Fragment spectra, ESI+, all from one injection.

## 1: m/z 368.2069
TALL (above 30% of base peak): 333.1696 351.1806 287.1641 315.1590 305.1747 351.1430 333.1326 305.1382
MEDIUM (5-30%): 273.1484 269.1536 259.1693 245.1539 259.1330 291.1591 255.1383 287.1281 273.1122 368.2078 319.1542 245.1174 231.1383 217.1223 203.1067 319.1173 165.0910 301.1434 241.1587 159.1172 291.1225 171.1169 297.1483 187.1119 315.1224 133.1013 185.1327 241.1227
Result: C19H30NO6+; most likely C19H26O6 as [M+NH4]+. No structure assigned. Confidence 0.98. Observed at 6.7 min.
Peak formulas, by exact mass: 133.1013: C10H13+ | 159.1172: C12H15+ | 165.0910: C10H13O2+ | 171.1169: C13H15+ | 185.1327: C14H17+ | 187.1119: C13H15O+ | 203.1067: C13H15O2+ | 217.1223: C14H17O2+ | 231.1383: C15H19O2+ | 241.1227: C16H17O2+ | 241.1587: C17H21O+ | 245.1539: C16H21O2+ | 255.1383: C17H19O2+ | 259.1330: C16H19O3+ | 259.1693: C17H23O2+ | 269.1536: C18H21O2+ (loss of CH9NO4) | 273.1122: C16H17O4+ (loss of C3H13NO2) | 273.1484: C17H21O3+ (loss of C2H9NO3) | 287.1281: C17H19O4+ (loss of C2H11NO2) | 287.1641: C18H23O3+ (loss of CH7NO3) | 291.1225: C16H19O5+ (loss of C3H11NO) | 291.1591: C17H23O4+ (loss of C2H7NO2) | 297.1483: C19H21O3+ (loss of H9NO3) | 301.1434: C18H21O4+ (loss of CH9NO2) | 305.1382: C17H21O5+ (loss of C2H9NO) | 305.1747: C18H25O4+ (loss of CH5NO2) | 315.1590: C19H23O4+ (loss of 2 H2O + NH3) | 319.1542: C18H23O5+ (loss of CH7NO) | 333.1696: C19H25O5+ (loss of H2O + NH3) | 351.1806: C19H27O6+ (loss of NH3) | 368.2078: precursor

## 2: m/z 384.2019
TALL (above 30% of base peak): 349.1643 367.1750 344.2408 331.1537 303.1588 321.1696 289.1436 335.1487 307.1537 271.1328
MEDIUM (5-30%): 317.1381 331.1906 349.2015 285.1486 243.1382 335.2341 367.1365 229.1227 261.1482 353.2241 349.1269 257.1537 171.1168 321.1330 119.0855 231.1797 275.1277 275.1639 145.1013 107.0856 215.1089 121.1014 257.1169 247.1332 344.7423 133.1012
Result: C19H30NO7+; most likely C19H26O7 as [M+NH4]+. No structure assigned. Confidence 0.95. Observed at 6.8 min.
Peak formulas, by exact mass: 107.0856: C8H11+ | 119.0855: C9H11+ | 121.1014: C9H13+ | 133.1012: C10H13+ | 145.1013: C11H13+ | 171.1168: C13H15+ | 243.1382: C16H19O2+ | 247.1332: C15H19O3+ | 257.1169: C16H17O3+ | 257.1537: C17H21O2+ | 261.1482: C16H21O3+ | 271.1328: C17H19O3+ | 275.1277: C16H19O4+ | 275.1639: C17H23O3+ | 285.1486: C18H21O3+ (loss of CH9NO4) | 289.1436: C17H21O4+ (loss of C2H9NO3) | 303.1588: C18H23O4+ (loss of CH7NO3) | 307.1537: C17H23O5+ (loss of C2H7NO2) | 317.1381: C18H21O5+ (loss of CH9NO2) | 321.1330: C17H21O6+ (loss of C2H9NO) | 321.1696: C18H25O5+ (loss of CH5NO2) | 331.1537: C19H23O5+ (loss of 2 H2O + NH3) | 335.1487: C18H23O6+ (loss of CH7NO) | 349.1643: C19H25O6+ (loss of H2O + NH3) | 367.1750: C19H27O7+ (loss of NH3)

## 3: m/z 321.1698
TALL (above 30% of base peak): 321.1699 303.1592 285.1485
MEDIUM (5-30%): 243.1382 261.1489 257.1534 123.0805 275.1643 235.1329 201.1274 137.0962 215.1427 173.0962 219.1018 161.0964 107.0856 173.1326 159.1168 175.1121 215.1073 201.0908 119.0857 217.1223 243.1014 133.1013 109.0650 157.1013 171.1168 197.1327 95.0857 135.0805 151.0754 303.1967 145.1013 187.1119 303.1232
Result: Ion formula C18H25O5+; adduct and structure open. Confidence 1.00. Observed at 6.8 min.
Peak formulas, by exact mass: 95.0857: C7H11+ | 107.0856: C8H11+ | 109.0650: C7H9O+ | 119.0857: C9H11+ | 123.0805: C8H11O+ | 133.1013: C10H13+ | 135.0805: C9H11O+ | 137.0962: C9H13O+ | 145.1013: C11H13+ | 151.0754: C9H11O2+ | 157.1013: C12H13+ | 159.1168: C12H15+ | 161.0964: C11H13O+ | 171.1168: C13H15+ | 173.0962: C12H13O+ | 173.1326: C13H17+ | 175.1121: C12H15O+ | 187.1119: C13H15O+ | 197.1327: C15H17+ | 201.0908: C13H13O2+ | 201.1274: C14H17O+ | 215.1073: C14H15O2+ | 215.1427: C15H19O+ | 217.1223: C14H17O2+ | 219.1018: C13H15O3+ | 235.1329: C14H19O3+ (loss of C4H6O2) | 243.1014: C15H15O3+ (loss of C3H10O2) | 243.1382: C16H19O2+ (loss of C2H6O3) | 257.1534: C17H21O2+ (loss of CH2O2 + H2O) | 261.1489: C16H21O3+ (loss of C2H4O2) | 275.1643: C17H23O3+ (loss of CH2O2) | 285.1485: C18H21O3+ (loss of 2 H2O) | 303.1592: C18H23O4+ (loss of H2O) | 321.1699: precursor

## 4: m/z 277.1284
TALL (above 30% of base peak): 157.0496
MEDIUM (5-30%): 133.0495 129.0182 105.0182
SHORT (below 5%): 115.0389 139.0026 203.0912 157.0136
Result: [M+H]+, C12H20O7, C(O)(CC(=O)OCC)(CC(=O)OCC)C(=O)OCC, Triethyl citrate [level 2]. Compound class: Organic acids and derivatives / Carboxylic acids and derivatives. Observed at 6.8 min.
Peak formulas, by exact mass: 105.0182: C3H5O4+ | 115.0389: C5H7O3+ | 129.0182: C5H5O4+ | 133.0495: C5H9O4+ | 157.0496: C7H9O4+ | 203.0912: C9H15O5+ (loss of C3H6O2)

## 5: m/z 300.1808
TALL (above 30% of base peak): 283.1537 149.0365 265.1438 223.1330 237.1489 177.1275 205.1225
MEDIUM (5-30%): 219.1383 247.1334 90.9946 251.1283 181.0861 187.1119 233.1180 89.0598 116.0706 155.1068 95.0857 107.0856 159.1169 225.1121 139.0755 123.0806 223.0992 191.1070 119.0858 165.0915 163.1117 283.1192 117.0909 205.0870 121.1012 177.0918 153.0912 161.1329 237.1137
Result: C15H26NO5+; most likely C15H22O5 as [M+NH4]+. No structure assigned. Confidence 0.99. Observed at 6.8 min.
Peak formulas, by exact mass: 89.0598: C4H9O2+ | 95.0857: C7H11+ | 107.0856: C8H11+ | 117.0909: C6H13O2+ | 119.0858: C9H11+ | 121.1012: C9H13+ | 123.0806: C8H11O+ | 139.0755: C8H11O2+ | 153.0912: C9H13O2+ | 155.1068: C9H15O2+ | 159.1169: C12H15+ | 161.1329: C12H17+ | 163.1117: C11H15O+ | 165.0915: C10H13O2+ | 177.1275: C12H17O+ | 181.0861: C10H13O3+ | 187.1119: C13H15O+ | 191.1070: C12H15O2+ | 205.0870: C12H13O3+ (loss of C3H13NO2) | 205.1225: C13H17O2+ (loss of C2H9NO3) | 219.1383: C14H19O2+ (loss of CH7NO3) | 223.1330: C13H19O3+ (loss of C2H7NO2) | 225.1121: C12H17O4+ (loss of C3H9NO) | 233.1180: C14H17O3+ (loss of CH9NO2) | 237.1489: C14H21O3+ (loss of CH5NO2) | 247.1334: C15H19O3+ (loss of 2 H2O + NH3) | 251.1283: C14H19O4+ (loss of CH7NO) | 265.1438: C15H21O4+ (loss of H2O + NH3) | 283.1537: C15H23O5+ (loss of NH3)

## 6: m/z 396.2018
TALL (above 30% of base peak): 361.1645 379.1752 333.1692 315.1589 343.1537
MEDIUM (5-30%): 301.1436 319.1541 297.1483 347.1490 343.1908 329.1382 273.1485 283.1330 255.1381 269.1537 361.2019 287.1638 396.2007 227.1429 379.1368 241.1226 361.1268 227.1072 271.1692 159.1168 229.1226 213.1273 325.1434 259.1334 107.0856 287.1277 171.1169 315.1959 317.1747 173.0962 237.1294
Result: C20H30NO7+; most likely C20H26O7 as [M+NH4]+. No structure assigned. Confidence 0.97. Observed at 6.8 min.
Peak formulas, by exact mass: 107.0856: C8H11+ | 159.1168: C12H15+ | 171.1169: C13H15+ | 173.0962: C12H13O+ | 213.1273: C15H17O+ | 227.1429: C16H19O+ | 229.1226: C15H17O2+ | 255.1381: C17H19O2+ | 259.1334: C16H19O3+ | 269.1537: C18H21O2+ | 271.1692: C18H23O2+ | 273.1485: C17H21O3+ | 283.1330: C18H19O3+ | 287.1277: C17H19O4+ | 287.1638: C18H23O3+ | 297.1483: C19H21O3+ (loss of CH9NO4) | 301.1436: C18H21O4+ (loss of C2H9NO3) | 315.1589: C19H23O4+ (loss of CH7NO3) | 317.1747: C19H25O4+ (loss of CH5NO3) | 319.1541: C18H23O5+ (loss of C2H7NO2) | 325.1434: C20H21O4+ (loss of H9NO3) | 329.1382: C19H21O5+ (loss of CH9NO2) | 333.1692: C19H25O5+ (loss of CH5NO2) | 343.1537: C20H23O5+ (loss of 2 H2O + NH3) | 347.1490: C19H23O6+ (loss of CH7NO) | 361.1645: C20H25O6+ (loss of H2O + NH3) | 379.1752: C20H27O7+ (loss of NH3) | 396.2007: precursor

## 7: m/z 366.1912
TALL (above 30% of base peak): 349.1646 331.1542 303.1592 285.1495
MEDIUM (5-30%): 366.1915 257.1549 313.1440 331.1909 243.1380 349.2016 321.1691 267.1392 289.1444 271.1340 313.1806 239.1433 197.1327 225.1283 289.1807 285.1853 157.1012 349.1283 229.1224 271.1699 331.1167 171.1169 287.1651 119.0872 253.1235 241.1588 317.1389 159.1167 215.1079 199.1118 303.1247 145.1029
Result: C19H28NO6+; most likely C19H24O6 as [M+NH4]+. No structure assigned. Confidence 0.98. Observed at 6.8 min.
Peak formulas, by exact mass: 157.1012: C12H13+ | 159.1167: C12H15+ | 171.1169: C13H15+ | 197.1327: C15H17+ | 199.1118: C14H15O+ | 225.1283: C16H17O+ | 229.1224: C15H17O2+ | 239.1433: C17H19O+ | 241.1588: C17H21O+ | 243.1380: C16H19O2+ | 253.1235: C17H17O2+ | 267.1392: C18H19O2+ (loss of CH9NO4) | 271.1340: C17H19O3+ (loss of C2H9NO3) | 271.1699: C18H23O2+ (loss of CH5NO4) | 285.1495: C18H21O3+ (loss of CH7NO3) | 287.1651: C18H23O3+ (loss of CH5NO3) | 289.1444: C17H21O4+ (loss of C2H7NO2) | 289.1807: C18H25O3+ (loss of CH3NO3) | 303.1592: C18H23O4+ (loss of CH5NO2) | 313.1440: C19H21O4+ (loss of 2 H2O + NH3) | 317.1389: C18H21O5+ (loss of CH7NO) | 321.1691: C18H25O5+ (loss of CH3NO) | 331.1542: C19H23O5+ (loss of H2O + NH3) | 349.1646: C19H25O6+ (loss of NH3) | 366.1915: precursor

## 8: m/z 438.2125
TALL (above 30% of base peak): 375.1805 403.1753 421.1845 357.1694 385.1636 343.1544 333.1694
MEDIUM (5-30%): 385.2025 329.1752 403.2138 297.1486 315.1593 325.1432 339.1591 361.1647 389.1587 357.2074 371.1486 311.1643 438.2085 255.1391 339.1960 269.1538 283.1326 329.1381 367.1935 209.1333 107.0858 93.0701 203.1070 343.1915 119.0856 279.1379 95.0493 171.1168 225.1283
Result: C22H32NO8+; most likely C22H28O8 as [M+NH4]+. No structure assigned. Confidence 0.98. Observed at 6.8 min.
Peak formulas, by exact mass: 93.0701: C7H9+ | 95.0493: C6H7O+ | 107.0858: C8H11+ | 119.0856: C9H11+ | 171.1168: C13H15+ | 203.1070: C13H15O2+ | 209.1333: C16H17+ | 225.1283: C16H17O+ | 255.1391: C17H19O2+ | 269.1538: C18H21O2+ | 279.1379: C19H19O2+ | 297.1486: C19H21O3+ | 311.1643: C20H23O3+ | 315.1593: C19H23O4+ | 325.1432: C20H21O4+ | 329.1381: C19H21O5+ | 329.1752: C20H25O4+ | 333.1694: C19H25O5+ | 339.1591: C21H23O4+ (loss of CH9NO4) | 343.1544: C20H23O5+ (loss of C2H9NO3) | 343.1915: C21H27O4+ (loss of CH5NO4) | 357.1694: C21H25O5+ (loss of CH7NO3) | 361.1647: C20H25O6+ (loss of C2H7NO2) | 371.1486: C21H23O6+ (loss of CH9NO2) | 375.1805: C21H27O6+ (loss of CH5NO2) | 403.1753: C22H27O7+ (loss of H2O + NH3) | 438.2085: precursor

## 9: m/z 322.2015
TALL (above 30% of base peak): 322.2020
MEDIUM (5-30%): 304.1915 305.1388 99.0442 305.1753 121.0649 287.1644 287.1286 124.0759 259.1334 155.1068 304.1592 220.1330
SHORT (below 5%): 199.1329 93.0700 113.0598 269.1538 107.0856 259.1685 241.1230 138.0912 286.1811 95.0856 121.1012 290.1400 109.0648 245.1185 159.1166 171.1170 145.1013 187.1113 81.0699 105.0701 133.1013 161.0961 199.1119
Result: Ion formula C18H28NO4+; adduct and structure open. Confidence 1.00. Observed at 6.9 min.
Peak formulas, by exact mass: 81.0699: C6H9+ | 93.0700: C7H9+ | 95.0856: C7H11+ | 99.0442: C5H7O2+ | 105.0701: C8H9+ | 107.0856: C8H11+ | 109.0648: C7H9O+ | 113.0598: C6H9O2+ | 121.0649: C8H9O+ | 121.1012: C9H13+ | 124.0759: C7H10NO+ | 133.1013: C10H13+ | 138.0912: C8H12NO+ | 145.1013: C11H13+ | 155.1068: C9H15O2+ | 159.1166: C12H15+ | 161.0961: C11H13O+ | 171.1170: C13H15+ | 187.1113: C13H15O+ | 199.1329: C11H19O3+ | 220.1330: C13H18NO2+ | 241.1230: C16H17O2+ (loss of C2H11NO2) | 259.1334: C16H19O3+ (loss of C2H9NO) | 269.1538: C18H21O2+ (loss of 2 H2O + NH3) | 286.1811: C18H24NO2+ (loss of 2 H2O) | 287.1644: C18H23O3+ (loss of H2O + NH3) | 304.1915: C18H26NO3+ (loss of H2O) | 305.1753: C18H25O4+ (loss of NH3) | 322.2020: precursor

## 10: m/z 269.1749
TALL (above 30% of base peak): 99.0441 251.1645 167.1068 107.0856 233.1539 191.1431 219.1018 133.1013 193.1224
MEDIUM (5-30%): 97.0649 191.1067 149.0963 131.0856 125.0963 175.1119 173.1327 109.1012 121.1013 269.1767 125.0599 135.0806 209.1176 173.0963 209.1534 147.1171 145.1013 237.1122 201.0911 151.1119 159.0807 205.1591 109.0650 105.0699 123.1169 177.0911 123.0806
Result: Ion formula C15H25O4+; adduct and structure open. Confidence 1.00. Observed at 7.0 min.
Peak formulas, by exact mass: 97.0649: C6H9O+ | 99.0441: C5H7O2+ | 105.0699: C8H9+ | 107.0856: C8H11+ | 109.0650: C7H9O+ | 109.1012: C8H13+ | 121.1013: C9H13+ | 123.0806: C8H11O+ | 123.1169: C9H15+ | 125.0599: C7H9O2+ | 125.0963: C8H13O+ | 131.0856: C10H11+ | 133.1013: C10H13+ | 135.0806: C9H11O+ | 145.1013: C11H13+ | 147.1171: C11H15+ | 149.0963: C10H13O+ | 151.1119: C10H15O+ | 167.1068: C10H15O2+ | 173.0963: C12H13O+ (loss of C3H12O3) | 173.1327: C13H17+ (loss of C2H8O4) | 175.1119: C12H15O+ (loss of C3H10O3) | 191.1067: C12H15O2+ (loss of C3H10O2) | 191.1431: C13H19O+ (loss of C2H6O3) | 193.1224: C12H17O2+ (loss of C3H8O2) | 205.1591: C14H21O+ (loss of CH2O2 + H2O) | 209.1176: C12H17O3+ (loss of C3H8O) | 209.1534: C13H21O2+ (loss of C2H4O2) | 233.1539: C15H21O2+ (loss of 2 H2O) | 251.1645: C15H23O3+ (loss of H2O) | 269.1767: precursor

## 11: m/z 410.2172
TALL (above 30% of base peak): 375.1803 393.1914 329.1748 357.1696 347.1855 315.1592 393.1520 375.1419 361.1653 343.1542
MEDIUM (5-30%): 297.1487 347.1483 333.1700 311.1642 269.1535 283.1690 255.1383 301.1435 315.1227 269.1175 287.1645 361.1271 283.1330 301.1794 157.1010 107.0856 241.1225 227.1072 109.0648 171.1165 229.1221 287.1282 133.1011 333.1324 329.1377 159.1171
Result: C21H32NO7+; most likely C21H28O7 as [M+NH4]+. No structure assigned. Confidence 0.98. Observed at 7.0 min.
Peak formulas, by exact mass: 107.0856: C8H11+ | 109.0648: C7H9O+ | 133.1011: C10H13+ | 157.1010: C12H13+ | 159.1171: C12H15+ | 171.1165: C13H15+ | 229.1221: C15H17O2+ | 269.1535: C18H21O2+ | 283.1330: C18H19O3+ | 283.1690: C19H23O2+ | 287.1645: C18H23O3+ | 297.1487: C19H21O3+ | 301.1435: C18H21O4+ | 301.1794: C19H25O3+ | 311.1642: C20H23O3+ (loss of CH9NO4) | 315.1227: C18H19O5+ (loss of C3H13NO2) | 315.1592: C19H23O4+ (loss of C2H9NO3) | 329.1377: C19H21O5+ (loss of C2H11NO2) | 329.1748: C20H25O4+ (loss of CH7NO3) | 333.1700: C19H25O5+ (loss of C2H7NO2) | 343.1542: C20H23O5+ (loss of CH9NO2) | 347.1483: C19H23O6+ (loss of C2H9NO) | 347.1855: C20H27O5+ (loss of CH5NO2) | 357.1696: C21H25O5+ (loss of 2 H2O + NH3) | 361.1653: C20H25O6+ (loss of CH7NO) | 375.1803: C21H27O6+ (loss of H2O + NH3) | 393.1914: C21H29O7+ (loss of NH3)

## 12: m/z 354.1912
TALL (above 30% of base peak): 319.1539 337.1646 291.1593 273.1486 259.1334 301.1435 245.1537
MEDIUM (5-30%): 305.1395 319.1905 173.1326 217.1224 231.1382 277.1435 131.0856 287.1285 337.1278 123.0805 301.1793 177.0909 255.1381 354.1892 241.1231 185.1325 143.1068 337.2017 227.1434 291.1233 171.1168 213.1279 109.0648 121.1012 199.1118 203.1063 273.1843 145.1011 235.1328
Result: C18H28NO6+; most likely C18H24O6 as [M+NH4]+. No structure assigned. Confidence 0.96. Observed at 7.1 min.
Peak formulas, by exact mass: 109.0648: C7H9O+ | 121.1012: C9H13+ | 123.0805: C8H11O+ | 131.0856: C10H11+ | 143.1068: C8H15O2+ | 145.1011: C11H13+ | 171.1168: C13H15+ | 173.1326: C13H17+ | 177.0909: C11H13O2+ | 185.1325: C14H17+ | 203.1063: C13H15O2+ | 213.1279: C15H17O+ | 217.1224: C14H17O2+ | 227.1434: C16H19O+ | 231.1382: C15H19O2+ | 235.1328: C14H19O3+ | 241.1231: C16H17O2+ | 245.1537: C16H21O2+ | 255.1381: C17H19O2+ (loss of CH9NO4) | 259.1334: C16H19O3+ (loss of C2H9NO3) | 273.1486: C17H21O3+ (loss of CH7NO3) | 277.1435: C16H21O4+ (loss of C2H7NO2) | 287.1285: C17H19O4+ (loss of CH9NO2) | 291.1233: C16H19O5+ (loss of C2H9NO) | 291.1593: C17H23O4+ (loss of CH5NO2) | 301.1435: C18H21O4+ (loss of 2 H2O + NH3) | 305.1395: C17H21O5+ (loss of CH7NO) | 319.1539: C18H23O5+ (loss of H2O + NH3) | 337.1646: C18H25O6+ (loss of NH3) | 354.1892: precursor

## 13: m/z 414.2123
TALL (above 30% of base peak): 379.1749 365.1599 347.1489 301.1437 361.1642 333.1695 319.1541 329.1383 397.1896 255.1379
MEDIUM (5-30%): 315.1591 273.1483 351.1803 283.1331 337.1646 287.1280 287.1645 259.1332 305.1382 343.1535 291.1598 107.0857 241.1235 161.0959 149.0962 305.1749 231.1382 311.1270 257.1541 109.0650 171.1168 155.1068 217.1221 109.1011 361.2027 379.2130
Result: C20H32NO8+; most likely C20H28O8 as [M+NH4]+. No structure assigned. Confidence 0.95. Observed at 7.1 min.
Peak formulas, by exact mass: 107.0857: C8H11+ | 109.0650: C7H9O+ | 109.1011: C8H13+ | 149.0962: C10H13O+ | 155.1068: C9H15O2+ | 161.0959: C11H13O+ | 171.1168: C13H15+ | 217.1221: C14H17O2+ | 231.1382: C15H19O2+ | 255.1379: C17H19O2+ | 257.1541: C17H21O2+ | 273.1483: C17H21O3+ | 283.1331: C18H19O3+ | 287.1280: C17H19O4+ | 287.1645: C18H23O3+ | 291.1598: C17H23O4+ | 301.1437: C18H21O4+ | 305.1382: C17H21O5+ | 305.1749: C18H25O4+ | 315.1591: C19H23O4+ (loss of CH9NO4) | 319.1541: C18H23O5+ (loss of C2H9NO3) | 329.1383: C19H21O5+ (loss of CH11NO3) | 333.1695: C19H25O5+ (loss of CH7NO3) | 337.1646: C18H25O6+ (loss of C2H7NO2) | 343.1535: C20H23O5+ (loss of H9NO3) | 347.1489: C19H23O6+ (loss of CH9NO2) | 351.1803: C19H27O6+ (loss of CH5NO2) | 361.1642: C20H25O6+ (loss of 2 H2O + NH3) | 365.1599: C19H25O7+ (loss of CH7NO) | 379.1749: C20H27O7+ (loss of H2O + NH3)

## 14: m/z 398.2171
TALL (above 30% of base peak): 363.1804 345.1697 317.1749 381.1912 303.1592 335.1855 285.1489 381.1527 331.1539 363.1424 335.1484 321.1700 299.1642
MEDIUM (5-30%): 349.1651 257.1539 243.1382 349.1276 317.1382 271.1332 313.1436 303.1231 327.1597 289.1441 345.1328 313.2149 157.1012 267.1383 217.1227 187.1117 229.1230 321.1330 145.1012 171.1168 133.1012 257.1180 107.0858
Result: C20H32NO7+; most likely C20H28O7 as [M+NH4]+. No structure assigned. Confidence 0.97. Observed at 7.1 min.
Peak formulas, by exact mass: 107.0858: C8H11+ | 133.1012: C10H13+ | 145.1012: C11H13+ | 157.1012: C12H13+ | 171.1168: C13H15+ | 187.1117: C13H15O+ | 217.1227: C14H17O2+ | 257.1539: C17H21O2+ | 267.1383: C18H19O2+ | 271.1332: C17H19O3+ | 285.1489: C18H21O3+ | 289.1441: C17H21O4+ | 299.1642: C19H23O3+ (loss of CH9NO4) | 303.1231: C17H19O5+ (loss of C3H13NO2) | 303.1592: C18H23O4+ (loss of C2H9NO3) | 313.1436: C19H21O4+ (loss of CH11NO3) | 317.1382: C18H21O5+ (loss of C2H11NO2) | 317.1749: C19H25O4+ (loss of CH7NO3) | 321.1330: C17H21O6+ (loss of C3H11NO) | 321.1700: C18H25O5+ (loss of C2H7NO2) | 327.1597: C20H23O4+ (loss of H9NO3) | 331.1539: C19H23O5+ (loss of CH9NO2) | 335.1484: C18H23O6+ (loss of C2H9NO) | 335.1855: C19H27O5+ (loss of CH5NO2) | 345.1697: C20H25O5+ (loss of 2 H2O + NH3) | 349.1651: C19H25O6+ (loss of CH7NO) | 363.1804: C20H27O6+ (loss of H2O + NH3) | 381.1912: C20H29O7+ (loss of NH3)

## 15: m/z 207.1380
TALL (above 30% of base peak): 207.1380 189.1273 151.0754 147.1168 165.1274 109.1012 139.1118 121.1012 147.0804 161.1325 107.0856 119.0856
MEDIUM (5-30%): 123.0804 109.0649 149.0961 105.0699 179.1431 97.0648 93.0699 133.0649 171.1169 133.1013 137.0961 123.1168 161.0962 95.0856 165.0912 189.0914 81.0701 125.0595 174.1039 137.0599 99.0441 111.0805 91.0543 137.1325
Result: Ion formula C13H19O2+; adduct and structure open. Confidence 1.00. Observed at 7.1 min.
Peak formulas, by exact mass: 81.0701: C6H9+ | 91.0543: C7H7+ | 93.0699: C7H9+ | 95.0856: C7H11+ | 97.0648: C6H9O+ | 99.0441: C5H7O2+ | 105.0699: C8H9+ | 107.0856: C8H11+ | 109.0649: C7H9O+ (loss of C6H10O) | 109.1012: C8H13+ (loss of C5H6O2) | 111.0805: C7H11O+ (loss of C6H8O) | 119.0856: C9H11+ (loss of C4H8O2) | 121.1012: C9H13+ (loss of C4H6O2) | 123.0804: C8H11O+ (loss of C5H8O) | 123.1168: C9H15+ (loss of C4H4O2) | 125.0595: C7H9O2+ (loss of C6H10) | 133.0649: C9H9O+ (loss of C4H10O) | 133.1013: C10H13+ (loss of C3H6O2) | 137.0599: C8H9O2+ (loss of C5H10) | 137.0961: C9H13O+ (loss of C4H6O) | 137.1325: C10H17+ (loss of C3H2O2) | 139.1118: C9H15O+ (loss of C4H4O) | 147.0804: C10H11O+ (loss of C3H8O) | 147.1168: C11H15+ (loss of C2H4O2) | 149.0961: C10H13O+ (loss of C3H6O) | 151.0754: C9H11O2+ (loss of C4H8) | 161.0962: C11H13O+ (loss of C2H6O) | 161.1325: C12H17+ (loss of CH2O2) | 165.0912: C10H13O2+ (loss of C3H6) | 165.1274: C11H17O+ (loss of C2H2O) | 171.1169: C13H15+ (loss of 2 H2O) | 174.1039: C12H14O+• | 179.1431: C12H19O+ (loss of CO) | 189.1273: C13H17O+ (loss of H2O) | 207.1380: precursor

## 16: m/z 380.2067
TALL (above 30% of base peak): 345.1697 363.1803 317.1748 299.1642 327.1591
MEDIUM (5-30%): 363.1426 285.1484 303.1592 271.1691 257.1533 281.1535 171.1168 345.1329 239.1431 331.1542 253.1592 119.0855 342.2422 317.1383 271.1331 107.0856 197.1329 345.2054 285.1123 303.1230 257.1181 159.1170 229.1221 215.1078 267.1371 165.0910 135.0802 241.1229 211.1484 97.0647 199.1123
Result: C20H30NO6+; most likely C20H26O6 as [M+NH4]+. No structure assigned. Confidence 0.97. Observed at 7.2 min.
Peak formulas, by exact mass: 97.0647: C6H9O+ | 107.0856: C8H11+ | 119.0855: C9H11+ | 135.0802: C9H11O+ | 159.1170: C12H15+ | 165.0910: C10H13O2+ | 171.1168: C13H15+ | 197.1329: C15H17+ | 199.1123: C14H15O+ | 211.1484: C16H19+ | 215.1078: C14H15O2+ | 229.1221: C15H17O2+ | 239.1431: C17H19O+ | 253.1592: C18H21O+ | 257.1533: C17H21O2+ | 271.1331: C17H19O3+ | 271.1691: C18H23O2+ | 281.1535: C19H21O2+ (loss of CH9NO4) | 285.1123: C17H17O4+ (loss of C3H13NO2) | 285.1484: C18H21O3+ (loss of C2H9NO3) | 299.1642: C19H23O3+ (loss of CH7NO3) | 303.1230: C17H19O5+ (loss of C3H11NO) | 303.1592: C18H23O4+ (loss of C2H7NO2) | 317.1383: C18H21O5+ (loss of C2H9NO) | 317.1748: C19H25O4+ (loss of CH5NO2) | 327.1591: C20H23O4+ (loss of 2 H2O + NH3) | 331.1542: C19H23O5+ (loss of CH7NO) | 345.1697: C20H25O5+ (loss of H2O + NH3) | 363.1803: C20H27O6+ (loss of NH3)

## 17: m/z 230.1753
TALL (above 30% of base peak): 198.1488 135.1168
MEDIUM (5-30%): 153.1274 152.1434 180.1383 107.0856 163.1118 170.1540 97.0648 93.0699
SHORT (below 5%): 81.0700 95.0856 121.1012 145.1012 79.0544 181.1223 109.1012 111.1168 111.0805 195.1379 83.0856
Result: C12H24NO3+; most likely C12H23NO3 as [M+H]+. No structure assigned. Likely class: Fatty Acyls. Confidence 1.00. Observed at 7.3 min.
Peak formulas, by exact mass: 81.0700: C6H9+ | 93.0699: C7H9+ | 95.0856: C7H11+ | 97.0648: C6H9O+ | 107.0856: C8H11+ | 121.1012: C9H13+ | 135.1168: C10H15+ (loss of C2H9NO3) | 152.1434: C10H18N+ (loss of C2H6O3) | 153.1274: C10H17O+ (loss of C2H7NO2) | 163.1118: C11H15O+ (loss of CH9NO2) | 170.1540: C10H20NO+ (loss of C2H4O2) | 180.1383: C11H18NO+ (loss of CH6O2) | 198.1488: C11H20NO2+ (loss of CH4O)

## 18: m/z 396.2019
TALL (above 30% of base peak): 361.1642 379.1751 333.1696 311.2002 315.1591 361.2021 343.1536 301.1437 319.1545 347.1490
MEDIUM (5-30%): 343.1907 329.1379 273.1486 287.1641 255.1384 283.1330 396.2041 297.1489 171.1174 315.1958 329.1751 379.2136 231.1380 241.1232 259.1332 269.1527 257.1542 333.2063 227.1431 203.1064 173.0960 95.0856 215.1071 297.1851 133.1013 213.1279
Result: C20H30NO7+; most likely C20H26O7 as [M+NH4]+. No structure assigned. Confidence 0.99. Observed at 7.3 min.
Peak formulas, by exact mass: 95.0856: C7H11+ | 133.1013: C10H13+ | 171.1174: C13H15+ | 173.0960: C12H13O+ | 203.1064: C13H15O2+ | 213.1279: C15H17O+ | 215.1071: C14H15O2+ | 227.1431: C16H19O+ | 231.1380: C15H19O2+ | 255.1384: C17H19O2+ | 257.1542: C17H21O2+ | 259.1332: C16H19O3+ | 273.1486: C17H21O3+ | 283.1330: C18H19O3+ | 287.1641: C18H23O3+ | 297.1489: C19H21O3+ (loss of CH9NO4) | 301.1437: C18H21O4+ (loss of C2H9NO3) | 315.1591: C19H23O4+ (loss of CH7NO3) | 319.1545: C18H23O5+ (loss of C2H7NO2) | 329.1379: C19H21O5+ (loss of CH9NO2) | 333.1696: C19H25O5+ (loss of CH5NO2) | 343.1536: C20H23O5+ (loss of 2 H2O + NH3) | 347.1490: C19H23O6+ (loss of CH7NO) | 361.1642: C20H25O6+ (loss of H2O + NH3) | 379.1751: C20H27O7+ (loss of NH3) | 396.2041: precursor

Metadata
Source given for the study: Ocean Environmental Samples
MS platform: Q Exactive
Sample metadata: method: Q Exactive LC-MS
Data set: 220420 PlumesBlooms EnvMetabOrbi
Keywords: Ocean
